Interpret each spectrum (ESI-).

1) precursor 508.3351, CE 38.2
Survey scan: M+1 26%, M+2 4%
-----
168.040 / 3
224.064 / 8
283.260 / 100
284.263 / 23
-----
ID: Ion C25H51NO7P-, likely [M-H]- of C25H52NO7P; structure open. Class: Glycerophospholipids. Confidence 0.96. Retention 9.7 min.
Fragment ions: 283.260 C18H35O2-
Ranked candidates for C25H52NO7P [M-H]-: CCCCCCCCCCCCCCCCCC(=O)OCC(O)COP(=O)(O)OCCN(C)C 0.47; none of these 0.53

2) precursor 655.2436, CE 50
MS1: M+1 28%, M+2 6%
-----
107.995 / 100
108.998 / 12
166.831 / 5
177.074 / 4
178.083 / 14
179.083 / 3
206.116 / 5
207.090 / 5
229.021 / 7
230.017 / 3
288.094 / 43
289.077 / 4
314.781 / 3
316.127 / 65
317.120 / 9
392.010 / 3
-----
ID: Formula C35H39F3N2O5S ([M-H]-), rings plus double bonds: 16. No structure assigned. Retention 4.3 min.
Fragment ions: 206.116 C12H16NO2-; 178.083 C8H11F3N-; 107.995 C4N2O2-•

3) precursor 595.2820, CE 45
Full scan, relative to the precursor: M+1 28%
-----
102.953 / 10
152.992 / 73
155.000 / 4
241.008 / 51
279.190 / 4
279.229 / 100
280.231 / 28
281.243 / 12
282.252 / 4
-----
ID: [M-H]- of LPI 18:2, C27H49O12P (rule-based lipid annotation). Retention 9.1 min.

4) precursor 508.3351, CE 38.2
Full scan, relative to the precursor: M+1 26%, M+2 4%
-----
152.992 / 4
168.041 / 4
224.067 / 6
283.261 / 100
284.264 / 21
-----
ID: Ion C25H51NO7P-, likely [M-H]- of C25H52NO7P; structure open. Class: Glycerophospholipids. Confidence 0.96. Retention 9.6 min.
Fragment ions: 283.261 C18H35O2-; 224.067 C7H15NO5P-; 168.041 C4H11NO4P-
Ranked candidates for C25H52NO7P [M-H]-: CCCCCCCCCCCCCCCCCC(=O)OCC(O)COP(=O)(O)OCCN(C)C 0.47; none of these 0.53

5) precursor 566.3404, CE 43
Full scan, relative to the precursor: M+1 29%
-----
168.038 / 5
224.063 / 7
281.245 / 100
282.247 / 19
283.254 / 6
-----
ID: Lipid LPC 18:1 (C26H52NO7P, [M+HCOO]-); chains and positions are not fixed. Confidence 0.93. Retention 9.2 min.
Fragment ions: 281.245 C18H33O2-

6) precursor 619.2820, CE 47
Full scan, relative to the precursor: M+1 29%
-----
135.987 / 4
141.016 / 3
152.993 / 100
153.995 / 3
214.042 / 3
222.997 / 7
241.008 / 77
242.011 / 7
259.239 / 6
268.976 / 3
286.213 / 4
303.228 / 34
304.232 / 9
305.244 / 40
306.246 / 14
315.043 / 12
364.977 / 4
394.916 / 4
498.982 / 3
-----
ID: LPI 20:4, C29H49O12P, [M-H]-; lysophosphatidylinositol by its class-specific fragments. Retention 9.5 min.

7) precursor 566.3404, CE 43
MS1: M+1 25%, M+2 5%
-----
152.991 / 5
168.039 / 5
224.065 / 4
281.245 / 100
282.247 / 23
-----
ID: Lipid LPC 18:1 (C26H52NO7P, [M+HCOO]-); chains and positions are not fixed. Confidence 0.92. Retention 9.1 min.
Fragment ions: 281.245 C18H33O2-

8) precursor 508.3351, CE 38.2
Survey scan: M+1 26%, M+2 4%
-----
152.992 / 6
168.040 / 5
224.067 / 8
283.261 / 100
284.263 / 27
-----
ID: Ion C25H51NO7P-, likely [M-H]- of C25H52NO7P; structure open. Class: Glycerophospholipids. Confidence 0.96. Retention 9.9 min.
Fragment ions: 283.261 C18H35O2-; 224.067 C7H15NO5P-
Ranked candidates for C25H52NO7P [M-H]-: CCCCCCCCCCCCCCCCCC(=O)OCC(O)COP(=O)(O)OCCN(C)C 0.47; none of these 0.53

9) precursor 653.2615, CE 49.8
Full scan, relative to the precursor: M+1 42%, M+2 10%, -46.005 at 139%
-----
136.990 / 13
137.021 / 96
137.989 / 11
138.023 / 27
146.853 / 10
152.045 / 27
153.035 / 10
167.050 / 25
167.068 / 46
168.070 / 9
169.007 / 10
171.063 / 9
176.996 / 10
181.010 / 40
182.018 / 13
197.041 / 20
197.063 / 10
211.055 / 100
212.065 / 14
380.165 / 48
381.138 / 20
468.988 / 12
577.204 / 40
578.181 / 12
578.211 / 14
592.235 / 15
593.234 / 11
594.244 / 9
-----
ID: Level 4: C36H40F3N2O4S-. Retention 7.3 min.
Fragment ions: 594.244 C34H38F2NO4S- (C2H2FN lost); 593.234 C34H37F2NO4S-•; 592.235 C34H35F3N2O2S-•; 578.211 C33H34F2NO4S- (C3H6FN lost); 578.181 C32H29F3N2O3S-•; 577.204 C33H33F2NO4S-•; 176.996 C4H5N2O4S-; 167.068 C7H10F3O-; 137.021 C5H4F3O-; 136.990 C3H5O4S-

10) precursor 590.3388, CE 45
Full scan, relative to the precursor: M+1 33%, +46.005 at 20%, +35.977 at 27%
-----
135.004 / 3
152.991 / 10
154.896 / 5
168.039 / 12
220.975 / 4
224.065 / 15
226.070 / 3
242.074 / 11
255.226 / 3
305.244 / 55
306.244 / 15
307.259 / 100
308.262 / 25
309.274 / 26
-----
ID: The ion is C27H54NNaO9P-. This ion alone may not settle the call. Confidence 0.94. Retention 9.5 min.
Fragment ions: 309.274 C18H38NaO2-; 307.259 C18H36NaO2-; 305.244 C18H34NaO2-; 224.065 C5H16NNaO5P-; 152.991 CH7NaO5P-

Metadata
Sample origin: Homo sapiens
Mass spectrometer: Agilent 6550 QTOF
Study design: Case-control metabolomics of follicular fluid from women undergoing IVF, comparing women with unexplained infertility to controls whose male partners had abnormal semen parameters. Samples were analysed by HILIC and reversed-phase LC-MS/MS in positive and negative modes.
Method: RPLC negative mode
Clinical group: unexplained infertility
Material: follicular fluid
Sample: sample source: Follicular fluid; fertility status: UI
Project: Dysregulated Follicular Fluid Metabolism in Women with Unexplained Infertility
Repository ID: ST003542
